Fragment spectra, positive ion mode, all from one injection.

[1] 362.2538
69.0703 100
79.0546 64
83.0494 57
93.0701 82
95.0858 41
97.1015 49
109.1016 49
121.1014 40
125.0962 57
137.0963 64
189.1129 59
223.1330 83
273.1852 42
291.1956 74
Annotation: Ion C18H36NO6+, likely [M+NH4]+ of C18H32O6; structure open. RT 447 s.
Peak formulas, by exact mass: 291.1956 C18H27O3+ (loss of H9NO3); 273.1852 C18H25O2+ (loss of H11NO4); 189.1129 C9H17O4+ (loss of C9H19NO2); 137.0963 C9H13O+; 125.0962 C8H13O+; 121.1014 C9H13+; 109.1016 C8H13+; 97.1015 C7H13+; 95.0858 C7H11+; 93.0701 C7H9+; 83.0494 C5H7O+; 79.0546 C6H7+; 69.0703 C5H9+
Possible structures for C18H32O6 [M+NH4]+ (probability): delta14-9-PhytoF, CCC(O)C=CC(O)C1CC(O)C(CCCCCCCC(=O)O)O1: 5%; delta10-13-PhytoF, CCC1OC(C(O)C=CC(O)CCCCCCCC(=O)O)CC1O: 4%; delta14-10-PhytoF, CCC(O)C=CC1OC(C(O)CCCCCCCC(=O)O)CC1O: 4%; FA 18:2+4O, CCC(O)C1CC(O)C(C=CC(O)CCCCCCCC(=O)O)O1: 3%; something else: 84%

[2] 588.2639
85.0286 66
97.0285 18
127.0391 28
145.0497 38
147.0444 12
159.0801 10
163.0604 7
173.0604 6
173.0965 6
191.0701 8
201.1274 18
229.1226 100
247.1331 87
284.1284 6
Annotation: Ion C27H42NO13+, likely [M+NH4]+ of C27H38O13; structure open. RT 473 s.
Peak formulas, by exact mass: 284.1284 C17H18NO3+; 247.1331 C15H19O3+; 229.1226 C15H17O2+; 201.1274 C14H17O+; 191.0701 C11H11O3+; 173.0965 C12H13O+; 173.0604 C11H9O2+; 163.0604 C6H11O5+; 159.0801 C11H11O+; 147.0444 C9H7O2+; 145.0497 C6H9O4+; 127.0391 C6H7O3+; 97.0285 C5H5O2+; 85.0286 C4H5O2+

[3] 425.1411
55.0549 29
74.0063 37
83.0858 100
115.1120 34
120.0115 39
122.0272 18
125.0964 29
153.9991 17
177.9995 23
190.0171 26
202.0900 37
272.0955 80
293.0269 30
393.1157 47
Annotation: Ion C16H29N2O7S2+, likely [M+H]+ of C16H28N2O7S2; structure open. Class: Carboxylic acids and derivatives. RT 477 s.
Peak formulas, by exact mass: 393.1157 C15H25N2O6S2+ (loss of CH4O); 293.0269 C9H13N2O5S2+ (loss of C7H16O2); 272.0955 C12H18NO4S+ (loss of C4H11NO3S); 202.0900 C9H16NO2S+; 190.0171 C6H8NO4S+; 125.0964 C8H13O+; 122.0272 C3H8NO2S+; 120.0115 C3H6NO2S+; 115.1120 C7H15O+; 83.0858 C6H11+; 74.0063 C2H4NS+; 55.0549 C4H7+

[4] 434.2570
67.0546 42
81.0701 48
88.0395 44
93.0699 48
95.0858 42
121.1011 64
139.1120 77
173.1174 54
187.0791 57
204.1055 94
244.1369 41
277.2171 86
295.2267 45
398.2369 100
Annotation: Ion C21H40NO6S+, likely [M+H]+ of C21H39NO6S; structure open. RT 479 s.
Peak formulas, by exact mass: 398.2369 C21H36NO4S+ (loss of 2 H2O); 295.2267 C18H31O3+ (loss of C3H9NO3S); 277.2171 C18H29O2+ (loss of C3H11NO4S); 244.1369 C12H22NO2S+ (loss of C9H18O4); 204.1055 C9H18NO2S+; 187.0791 C9H15O2S+; 173.1174 C9H17O3+; 139.1120 C9H15O+; 121.1011 C9H13+; 95.0858 C7H11+; 93.0699 C7H9+; 88.0395 C3H6NO2+; 81.0701 C6H9+; 67.0546 C5H7+

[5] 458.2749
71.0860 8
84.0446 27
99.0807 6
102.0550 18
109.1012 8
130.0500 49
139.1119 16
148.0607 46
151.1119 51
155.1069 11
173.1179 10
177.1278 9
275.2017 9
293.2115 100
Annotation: Ion C23H40NO8+, likely [M+H]+ of C23H39NO8; structure open. RT 495 s.
Peak formulas, by exact mass: 293.2115 C18H29O3+ (loss of C5H11NO5); 275.2017 C18H27O2+ (loss of C5H13NO6); 177.1278 C12H17O+; 173.1179 C9H17O3+; 155.1069 C9H15O2+; 151.1119 C10H15O+; 148.0607 C5H10NO4+; 139.1119 C9H15O+; 130.0500 C5H8NO3+; 109.1012 C8H13+; 102.0550 C4H8NO2+; 99.0807 C6H11O+; 84.0446 C4H6NO+; 71.0860 C5H11+

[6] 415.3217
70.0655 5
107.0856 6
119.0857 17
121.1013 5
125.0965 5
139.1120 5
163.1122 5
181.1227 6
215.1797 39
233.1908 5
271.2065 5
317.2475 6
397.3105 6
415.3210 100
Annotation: Level 4: C27H43O3+. RT 509 s.
Peak formulas, by exact mass: 415.3210 C27H43O3+ (precursor); 397.3105 C27H41O2+ (loss of H2O); 317.2475 C21H33O2+ (loss of C6H10O); 271.2065 C19H27O+ (loss of C8H16O2); 233.1908 C16H25O+ (loss of C11H18O2); 215.1797 C16H23+; 181.1227 C11H17O2+; 163.1122 C11H15O+; 139.1120 C9H15O+; 125.0965 C8H13O+; 121.1013 C9H13+; 119.0857 C9H11+; 107.0856 C8H11+

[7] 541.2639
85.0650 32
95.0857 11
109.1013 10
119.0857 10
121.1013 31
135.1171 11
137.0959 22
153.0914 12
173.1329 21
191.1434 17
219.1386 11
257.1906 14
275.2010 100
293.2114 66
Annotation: Ion formula C27H41O11+; adduct and structure open. RT 515 s.
Peak formulas, by exact mass: 293.2114 C18H29O3+; 275.2010 C18H27O2+; 257.1906 C18H25O+; 219.1386 C14H19O2+; 191.1434 C13H19O+; 173.1329 C13H17+; 153.0914 C9H13O2+; 137.0959 C9H13O+; 135.1171 C10H15+; 121.1013 C9H13+; 119.0857 C9H11+; 109.1013 C8H13+; 95.0857 C7H11+; 85.0650 C5H9O+

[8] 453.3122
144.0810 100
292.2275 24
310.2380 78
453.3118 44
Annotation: Ion C28H41N2O3+, likely [M+H]+ of C28H40N2O3; structure open. Class: Indoles and derivatives. RT 536 s.
Peak formulas, by exact mass: 453.3118 C28H41N2O3+ (precursor); 310.2380 C18H32NO3+ (loss of C10H9N); 292.2275 C18H30NO2+ (loss of C10H11NO); 144.0810 C10H10N+

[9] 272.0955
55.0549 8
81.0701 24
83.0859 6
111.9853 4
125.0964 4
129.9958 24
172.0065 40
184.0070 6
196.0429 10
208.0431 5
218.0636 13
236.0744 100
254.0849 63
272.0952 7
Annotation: Ion C12H18NO4S+, likely [M+H]+ of C12H17NO4S; structure open. RT 561 s.
Peak formulas, by exact mass: 272.0952 C12H18NO4S+ (precursor); 254.0849 C12H16NO3S+ (loss of H2O); 236.0744 C12H14NO2S+ (loss of 2 H2O); 218.0636 C12H12NOS+ (loss of 3 H2O); 208.0431 C10H10NO2S+ (loss of C2H8O2); 196.0429 C9H10NO2S+ (loss of C3H8O2); 184.0070 C7H6NO3S+ (loss of C5H12O); 172.0065 C6H6NO3S+ (loss of C6H12O); 129.9958 C4H4NO2S+ (loss of C8H14O2); 125.0964 C8H13O+ (loss of C4H5NO3S); 111.9853 C4H2NOS+ (loss of C8H16O3); 83.0859 C6H11+ (loss of C6H7NO4S); 81.0701 C6H9+ (loss of C6H9NO4S); 55.0549 C4H7+

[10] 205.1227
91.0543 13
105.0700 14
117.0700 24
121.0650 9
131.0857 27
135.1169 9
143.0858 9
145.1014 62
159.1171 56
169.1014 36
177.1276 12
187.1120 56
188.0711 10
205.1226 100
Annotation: Ion formula C13H17O2+; adduct and structure open. RT 574 s.
Peak formulas, by exact mass: 205.1226 C13H17O2+ (precursor); 187.1120 C13H15O+ (loss of H2O); 177.1276 C12H17O+ (loss of CO); 169.1014 C13H13+ (loss of 2 H2O); 159.1171 C12H15+ (loss of CH2O2); 145.1014 C11H13+ (loss of C2H4O2); 143.0858 C11H11+ (loss of C2H6O2); 135.1169 C10H15+ (loss of C3H2O2); 131.0857 C10H11+ (loss of C3H6O2); 121.0650 C8H9O+ (loss of C5H8O); 117.0700 C9H9+ (loss of C4H8O2); 105.0700 C8H9+ (loss of C5H8O2); 91.0543 C7H7+ (loss of C6H10O2)

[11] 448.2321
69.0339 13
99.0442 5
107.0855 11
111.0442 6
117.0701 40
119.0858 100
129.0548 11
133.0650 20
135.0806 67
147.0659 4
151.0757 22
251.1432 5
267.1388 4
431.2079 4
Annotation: Ion C24H34NO7+, likely [M+NH4]+ of C24H30O7; structure open. RT 577 s.
Peak formulas, by exact mass: 431.2079 C24H31O7+ (loss of NH3); 267.1388 C18H19O2+ (loss of C6H15NO5); 251.1432 C18H19O+ (loss of C6H15NO6); 151.0757 C9H11O2+; 147.0659 C6H11O4+; 135.0806 C9H11O+; 133.0650 C9H9O+; 129.0548 C6H9O3+; 119.0858 C9H11+; 117.0701 C9H9+; 111.0442 C6H7O2+; 107.0855 C8H11+; 99.0442 C5H7O2+; 69.0339 C4H5O+

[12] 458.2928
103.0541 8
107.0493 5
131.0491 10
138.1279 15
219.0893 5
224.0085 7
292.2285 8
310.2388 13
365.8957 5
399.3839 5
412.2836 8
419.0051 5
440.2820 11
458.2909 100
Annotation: Ion formula C27H40NO5+; adduct and structure open. RT 594 s.
Peak formulas, by exact mass: 458.2909 C27H40NO5+ (precursor); 412.2836 C26H38NO3+ (loss of CH2O2); 310.2388 C18H32NO3+ (loss of C9H8O2); 292.2285 C18H30NO2+ (loss of C9H10O3); 219.0893 C12H13NO3+•; 138.1279 C9H16N+; 131.0491 C9H7O+; 107.0493 C7H7O+; 103.0541 C8H7+

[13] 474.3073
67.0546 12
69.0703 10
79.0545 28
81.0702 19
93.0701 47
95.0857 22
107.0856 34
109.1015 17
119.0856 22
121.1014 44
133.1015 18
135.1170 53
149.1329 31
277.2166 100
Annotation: Ion C24H44NO8+, likely [M+NH4]+ of C24H40O8; structure open. RT 604 s.
Peak formulas, by exact mass: 277.2166 C18H29O2+ (loss of C6H15NO6); 149.1329 C11H17+; 135.1170 C10H15+; 133.1015 C10H13+; 121.1014 C9H13+; 119.0856 C9H11+; 109.1015 C8H13+; 107.0856 C8H11+; 95.0857 C7H11+; 93.0701 C7H9+; 81.0702 C6H9+; 79.0545 C6H7+; 69.0703 C5H9+; 67.0546 C5H7+

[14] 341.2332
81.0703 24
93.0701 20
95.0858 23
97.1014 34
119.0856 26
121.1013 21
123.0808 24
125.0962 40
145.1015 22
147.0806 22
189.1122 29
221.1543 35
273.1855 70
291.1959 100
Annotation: Best ion formula, uncertain: C19H33O5+. RT 606 s.
Peak formulas, by exact mass: 291.1959 C18H27O3+ (loss of CH6O2); 273.1855 C18H25O2+ (loss of CH8O3); 221.1543 C14H21O2+ (loss of C5H12O3); 189.1122 C9H17O4+ (loss of C10H16O); 147.0806 C10H11O+ (loss of C9H22O4); 145.1015 C11H13+ (loss of C8H20O5); 125.0962 C8H13O+; 123.0808 C8H11O+; 121.1013 C9H13+; 119.0856 C9H11+; 97.1014 C7H13+; 95.0858 C7H11+; 93.0701 C7H9+; 81.0703 C6H9+

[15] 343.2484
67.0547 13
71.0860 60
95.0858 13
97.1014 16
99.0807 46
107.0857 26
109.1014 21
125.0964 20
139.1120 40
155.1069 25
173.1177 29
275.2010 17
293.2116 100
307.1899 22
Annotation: Ion C19H35O5+, likely [M+H]+ of C19H34O5; structure open. RT 621 s.
Peak formulas, by exact mass: 293.2116 C18H29O3+ (loss of CH6O2); 275.2010 C18H27O2+ (loss of CH8O3); 173.1177 C9H17O3+ (loss of C10H18O2); 155.1069 C9H15O2+ (loss of C10H20O3); 139.1120 C9H15O+; 125.0964 C8H13O+; 109.1014 C8H13+; 107.0857 C8H11+; 99.0807 C6H11O+; 97.1014 C7H13+; 95.0858 C7H11+; 71.0860 C5H11+; 67.0547 C5H7+

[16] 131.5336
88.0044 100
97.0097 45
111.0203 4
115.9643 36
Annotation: Unassigned. RT 624 s.

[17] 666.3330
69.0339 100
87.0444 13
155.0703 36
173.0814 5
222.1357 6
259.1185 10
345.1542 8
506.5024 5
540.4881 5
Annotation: Ion C30H52NO15+, likely [M+NH4]+ of C30H48O15; structure open. RT 630 s.
Peak formulas, by exact mass: 345.1542 C16H25O8+; 259.1185 C12H19O6+; 173.0814 C8H13O4+; 155.0703 C8H11O3+; 87.0444 C4H7O2+; 69.0339 C4H5O+
Possible structures for C30H48O15 [M+NH4]+ (probability): CCOC(=O)CC(C)OC(=O)CC(C)OC(=O)CC(C)OC(=O)CC(C)OC(=O)CC(C)OC(=O)CC(C)OC(=O)CC(C)O (in silico): 17%; something else: 83%

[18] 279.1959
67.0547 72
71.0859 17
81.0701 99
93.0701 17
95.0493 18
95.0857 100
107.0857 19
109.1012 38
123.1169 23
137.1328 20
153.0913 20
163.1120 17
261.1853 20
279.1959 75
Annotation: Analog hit: FA 17:2;O | [M+H-H2O]+ | delta +13.9793 | +O -H2. 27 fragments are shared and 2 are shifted. Ion formula C17H27O3+. Probably CH2 oxidized to a carbonyl; the site is not known. The scaffold is a hypothesis. RT 632 s.
Peak formulas, by exact mass: 279.1959 C17H27O3+ (precursor); 163.1120 C11H15O+ (loss of C6H12O2); 137.1328 C10H17+ (loss of C7H10O3); 123.1169 C9H15+ (loss of C8H12O3); 109.1012 C8H13+ (loss of C9H14O3); 107.0857 C8H11+ (loss of C9H16O3); 95.0857 C7H11+ (loss of C10H16O3); 95.0493 C6H7O+ (loss of C11H20O2); 93.0701 C7H9+ (loss of C10H18O3); 81.0701 C6H9+ (loss of C11H18O3); 71.0859 C5H11+; 67.0547 C5H7+

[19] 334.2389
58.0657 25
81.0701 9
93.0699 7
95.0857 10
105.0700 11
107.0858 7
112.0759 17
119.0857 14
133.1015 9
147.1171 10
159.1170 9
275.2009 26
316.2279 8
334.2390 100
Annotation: Best ion formula, uncertain: C20H32NO3+. RT 633 s.
Peak formulas, by exact mass: 334.2390 C20H32NO3+ (precursor); 316.2279 C20H30NO2+ (loss of H2O); 275.2009 C18H27O2+ (loss of C2H5NO); 159.1170 C12H15+ (loss of C8H17NO3); 147.1171 C11H15+ (loss of C9H17NO3); 133.1015 C10H13+; 119.0857 C9H11+; 112.0759 C6H10NO+; 107.0858 C8H11+; 105.0700 C8H9+; 95.0857 C7H11+; 93.0699 C7H9+; 81.0701 C6H9+; 58.0657 C3H8N+

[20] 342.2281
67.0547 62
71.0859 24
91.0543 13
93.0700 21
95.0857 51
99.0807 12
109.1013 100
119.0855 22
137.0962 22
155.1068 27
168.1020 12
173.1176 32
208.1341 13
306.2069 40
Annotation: Ion C18H32NO5+, likely [M+H]+ of C18H31NO5; structure open. RT 635 s.
Peak formulas, by exact mass: 306.2069 C18H28NO3+ (loss of 2 H2O); 208.1341 C12H18NO2+ (loss of C6H14O3); 173.1176 C9H17O3+ (loss of C9H15NO2); 168.1020 C9H14NO2+ (loss of C9H18O3); 155.1068 C9H15O2+ (loss of C9H17NO3); 137.0962 C9H13O+; 119.0855 C9H11+; 109.1013 C8H13+; 99.0807 C6H11O+; 95.0857 C7H11+; 93.0700 C7H9+; 91.0543 C7H7+; 71.0859 C5H11+; 67.0547 C5H7+

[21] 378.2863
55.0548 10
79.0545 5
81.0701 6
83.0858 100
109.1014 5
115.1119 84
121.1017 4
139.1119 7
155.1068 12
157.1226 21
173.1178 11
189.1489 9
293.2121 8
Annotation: Ion C19H40NO6+, likely [M+NH4]+ of C19H36O6; structure open. RT 645 s.
Peak formulas, by exact mass: 293.2121 C18H29O3+ (loss of CH11NO3); 189.1489 C10H21O3+ (loss of C9H19NO3); 173.1178 C9H17O3+; 157.1226 C9H17O2+; 155.1068 C9H15O2+; 139.1119 C9H15O+; 121.1017 C9H13+; 115.1119 C7H15O+; 109.1014 C8H13+; 83.0858 C6H11+; 81.0701 C6H9+; 79.0545 C6H7+; 55.0548 C4H7+

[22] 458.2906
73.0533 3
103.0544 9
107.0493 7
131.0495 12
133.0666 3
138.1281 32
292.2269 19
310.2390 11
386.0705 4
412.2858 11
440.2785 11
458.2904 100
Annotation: Ion formula C27H40NO5+; adduct and structure open. RT 648 s.
Peak formulas, by exact mass: 458.2904 C27H40NO5+ (precursor); 440.2785 C27H38NO4+ (loss of H2O); 412.2858 C26H38NO3+ (loss of CH2O2); 310.2390 C18H32NO3+ (loss of C9H8O2); 292.2269 C18H30NO2+ (loss of C9H10O3); 138.1281 C9H16N+; 131.0495 C9H7O+; 107.0493 C7H7O+; 103.0544 C8H7+

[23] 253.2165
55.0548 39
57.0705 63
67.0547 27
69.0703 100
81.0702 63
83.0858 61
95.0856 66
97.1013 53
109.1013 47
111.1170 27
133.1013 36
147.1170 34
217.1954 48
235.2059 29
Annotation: Level 3: related to FA 14:1, with +C2H2 (+26.0157 Da). (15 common, 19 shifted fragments) Formula C16H28O2, [M+H]+. Probably C2H2 more (two carbons and a double bond); the site is not known. The formula is firmer than the structure. RT 650 s.
Peak formulas, by exact mass: 235.2059 C16H27O+ (loss of H2O); 217.1954 C16H25+ (loss of 2 H2O); 133.1013 C10H13+ (loss of C6H16O2); 111.1170 C8H15+ (loss of C8H14O2); 109.1013 C8H13+ (loss of C8H16O2); 97.1013 C7H13+ (loss of C9H16O2); 95.0856 C7H11+ (loss of C9H18O2); 83.0858 C6H11+ (loss of C10H18O2); 81.0702 C6H9+ (loss of C10H20O2); 69.0703 C5H9+ (loss of C11H20O2); 67.0547 C5H7+ (loss of C11H22O2); 57.0705 C4H9+ (loss of C12H20O2); 55.0548 C4H7+ (loss of C12H22O2)

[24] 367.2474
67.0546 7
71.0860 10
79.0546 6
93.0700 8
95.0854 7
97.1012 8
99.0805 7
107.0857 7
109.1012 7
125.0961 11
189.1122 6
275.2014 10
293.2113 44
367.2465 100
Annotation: Ion formula C21H35O5+; adduct and structure open. RT 667 s.
Peak formulas, by exact mass: 367.2465 C21H35O5+ (precursor); 293.2113 C18H29O3+ (loss of C3H6O2); 275.2014 C18H27O2+ (loss of C3H8O3); 189.1122 C9H17O4+ (loss of C12H18O); 125.0961 C8H13O+; 109.1012 C8H13+; 107.0857 C8H11+; 99.0805 C6H11O+; 97.1012 C7H13+; 95.0854 C7H11+; 93.0700 C7H9+; 79.0546 C6H7+; 71.0860 C5H11+; 67.0546 C5H7+

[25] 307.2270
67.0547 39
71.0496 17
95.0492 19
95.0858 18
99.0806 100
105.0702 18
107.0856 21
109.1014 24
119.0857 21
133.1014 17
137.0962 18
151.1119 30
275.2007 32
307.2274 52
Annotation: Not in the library, but it fragments like FA 18:3;O offset by +12.0000 = +C. 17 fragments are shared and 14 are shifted. Likely C19H30O3, observed as [M+H]+. The scaffold is a hypothesis. RT 667 s.
Peak formulas, by exact mass: 307.2274 C19H31O3+ (precursor); 151.1119 C10H15O+ (loss of C9H16O2); 137.0962 C9H13O+ (loss of C10H18O2); 133.1014 C10H13+ (loss of C9H18O3); 119.0857 C9H11+ (loss of C10H20O3); 109.1014 C8H13+ (loss of C11H18O3); 107.0856 C8H11+; 105.0702 C8H9+; 99.0806 C6H11O+; 95.0858 C7H11+; 95.0492 C6H7O+; 71.0496 C4H7O+; 67.0547 C5H7+

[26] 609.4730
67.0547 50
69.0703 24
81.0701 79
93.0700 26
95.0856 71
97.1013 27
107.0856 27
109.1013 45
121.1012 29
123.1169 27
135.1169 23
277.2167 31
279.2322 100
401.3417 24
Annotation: Ion formula C36H65O7+; adduct and structure open. This ion alone may not settle the call. RT 677 s.
Peak formulas, by exact mass: 401.3417 C27H45O2+; 279.2322 C18H31O2+; 277.2167 C18H29O2+; 135.1169 C10H15+; 123.1169 C9H15+; 121.1012 C9H13+; 109.1013 C8H13+; 107.0856 C8H11+; 97.1013 C7H13+; 95.0856 C7H11+; 93.0700 C7H9+; 81.0701 C6H9+; 69.0703 C5H9+; 67.0547 C5H7+

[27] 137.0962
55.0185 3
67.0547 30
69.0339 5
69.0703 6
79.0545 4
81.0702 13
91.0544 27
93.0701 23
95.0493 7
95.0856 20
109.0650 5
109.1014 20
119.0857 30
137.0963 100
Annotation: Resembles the [M+H-2H2O]+ spectrum of 10-Hydroxydecanoic acid (O=C(O)CCCCCCCCCO, m/z 153.1274); the precursor differs by -CH4. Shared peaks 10, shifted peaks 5. Ion formula C9H13O+. Treat the relationship as a lead only. RT 684 s.
Peak formulas, by exact mass: 137.0963 C9H13O+ (precursor); 119.0857 C9H11+ (loss of H2O); 109.1014 C8H13+ (loss of CO); 109.0650 C7H9O+ (loss of C2H4); 95.0856 C7H11+ (loss of C2H2O); 95.0493 C6H7O+ (loss of C3H6); 93.0701 C7H9+ (loss of C2H4O); 91.0544 C7H7+ (loss of C2H6O); 81.0702 C6H9+ (loss of C3H4O); 79.0545 C6H7+ (loss of C3H6O); 69.0703 C5H9+ (loss of C4H4O); 69.0339 C4H5O+ (loss of C5H8); 67.0547 C5H7+ (loss of C4H6O); 55.0185 C3H3O+ (loss of C6H10)

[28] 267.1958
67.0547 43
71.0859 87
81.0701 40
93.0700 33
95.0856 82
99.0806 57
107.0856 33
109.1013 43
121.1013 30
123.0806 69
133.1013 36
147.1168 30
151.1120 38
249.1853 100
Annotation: Level 3: related to FA 18:3;O, with -C2H4 (-28.0313 Da). 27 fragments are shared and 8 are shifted. That gives C16H26O3 ([M+H]+). Reads as C2H4 fewer (chain two carbons shorter). The link is tentative. RT 690 s.
Peak formulas, by exact mass: 249.1853 C16H25O2+ (loss of H2O); 151.1120 C10H15O+ (loss of C6H12O2); 147.1168 C11H15+ (loss of C5H12O3); 133.1013 C10H13+ (loss of C6H14O3); 123.0806 C8H11O+ (loss of C8H16O2); 121.1013 C9H13+ (loss of C7H14O3); 109.1013 C8H13+ (loss of C8H14O3); 107.0856 C8H11+ (loss of C8H16O3); 99.0806 C6H11O+ (loss of C10H16O2); 95.0856 C7H11+ (loss of C9H16O3); 93.0700 C7H9+ (loss of C9H18O3); 81.0701 C6H9+ (loss of C10H18O3); 71.0859 C5H11+ (loss of C11H16O3); 67.0547 C5H7+

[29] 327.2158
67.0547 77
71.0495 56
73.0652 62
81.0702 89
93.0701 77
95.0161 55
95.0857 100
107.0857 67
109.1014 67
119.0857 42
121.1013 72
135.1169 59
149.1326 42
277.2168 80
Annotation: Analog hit: FA 18:3;O | [M+H]+ | delta +31.9898 | +O2. (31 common, 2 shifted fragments) Formula C18H30O5, [M+H]+. Treat the relationship as a lead only. RT 690 s.
Peak formulas, by exact mass: 149.1326 C11H17+ (loss of C7H14O5); 135.1169 C10H15+ (loss of C8H16O5); 121.1013 C9H13+; 119.0857 C9H11+; 109.1014 C8H13+; 107.0857 C8H11+; 95.0857 C7H11+; 93.0701 C7H9+; 81.0702 C6H9+; 71.0495 C4H7O+; 67.0547 C5H7+

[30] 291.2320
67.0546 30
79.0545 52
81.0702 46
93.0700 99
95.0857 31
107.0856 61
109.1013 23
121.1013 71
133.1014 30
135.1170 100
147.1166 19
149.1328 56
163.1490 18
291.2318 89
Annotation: Ion formula C19H31O2+; adduct and structure open. RT 727 s.
Peak formulas, by exact mass: 291.2318 C19H31O2+ (precursor); 163.1490 C12H19+ (loss of C7H12O2); 149.1328 C11H17+ (loss of C8H14O2); 147.1166 C11H15+ (loss of C8H16O2); 135.1170 C10H15+ (loss of C9H16O2); 133.1014 C10H13+ (loss of C9H18O2); 121.1013 C9H13+ (loss of C10H18O2); 109.1013 C8H13+ (loss of C11H18O2); 107.0856 C8H11+ (loss of C11H20O2); 95.0857 C7H11+ (loss of C12H20O2); 93.0700 C7H9+ (loss of C12H22O2); 81.0702 C6H9+; 79.0545 C6H7+; 67.0546 C5H7+

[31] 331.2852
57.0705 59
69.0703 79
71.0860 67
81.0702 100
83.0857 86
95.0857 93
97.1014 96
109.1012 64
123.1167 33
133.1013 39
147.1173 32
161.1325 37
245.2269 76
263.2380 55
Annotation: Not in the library, but it fragments like Neodihydroprotolichesterinic acid (CC1C(=O)OC(CCCCCCCCCC(C)(C)C)C1C(=O)O) offset by +4.0313 = +H4. (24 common, 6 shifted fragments) Ion C19H39O4+, neutral C19H38O4. The scaffold is a hypothesis. RT 729 s.
Peak formulas, by exact mass: 263.2380 C18H31O+ (loss of CH8O3); 245.2269 C18H29+ (loss of CH10O4); 161.1325 C12H17+ (loss of C7H22O4); 147.1173 C11H15+ (loss of C8H24O4); 133.1013 C10H13+ (loss of C9H26O4); 123.1167 C9H15+; 109.1012 C8H13+; 97.1014 C7H13+; 95.0857 C7H11+; 83.0857 C6H11+; 81.0702 C6H9+; 71.0860 C5H11+; 69.0703 C5H9+; 57.0705 C4H9+

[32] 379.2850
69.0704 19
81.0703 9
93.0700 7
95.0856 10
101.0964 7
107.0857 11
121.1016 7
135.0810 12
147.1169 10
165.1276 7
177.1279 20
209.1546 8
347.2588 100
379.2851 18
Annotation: Ion formula C23H39O4+; adduct and structure open. RT 742 s.
Peak formulas, by exact mass: 379.2851 C23H39O4+ (precursor); 347.2588 C22H35O3+ (loss of CH4O); 209.1546 C13H21O2+ (loss of C10H18O2); 177.1279 C12H17O+; 165.1276 C11H17O+; 147.1169 C11H15+; 135.0810 C9H11O+; 121.1016 C9H13+; 107.0857 C8H11+; 101.0964 C6H13O+; 95.0856 C7H11+; 93.0700 C7H9+; 81.0703 C6H9+; 69.0704 C5H9+

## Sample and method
Source: Bacteroides thetaiotaomicron
MS platform: Q Exactive
Study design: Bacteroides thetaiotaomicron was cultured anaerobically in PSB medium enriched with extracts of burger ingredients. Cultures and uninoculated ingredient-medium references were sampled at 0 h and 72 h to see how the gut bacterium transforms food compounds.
Treatment: Tomato extract
Extract: C18 SPE, methanol-water (1:1)
Time: 0 h
Strain: VPI-5482
Method: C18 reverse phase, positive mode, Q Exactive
Medium: PSB
Project: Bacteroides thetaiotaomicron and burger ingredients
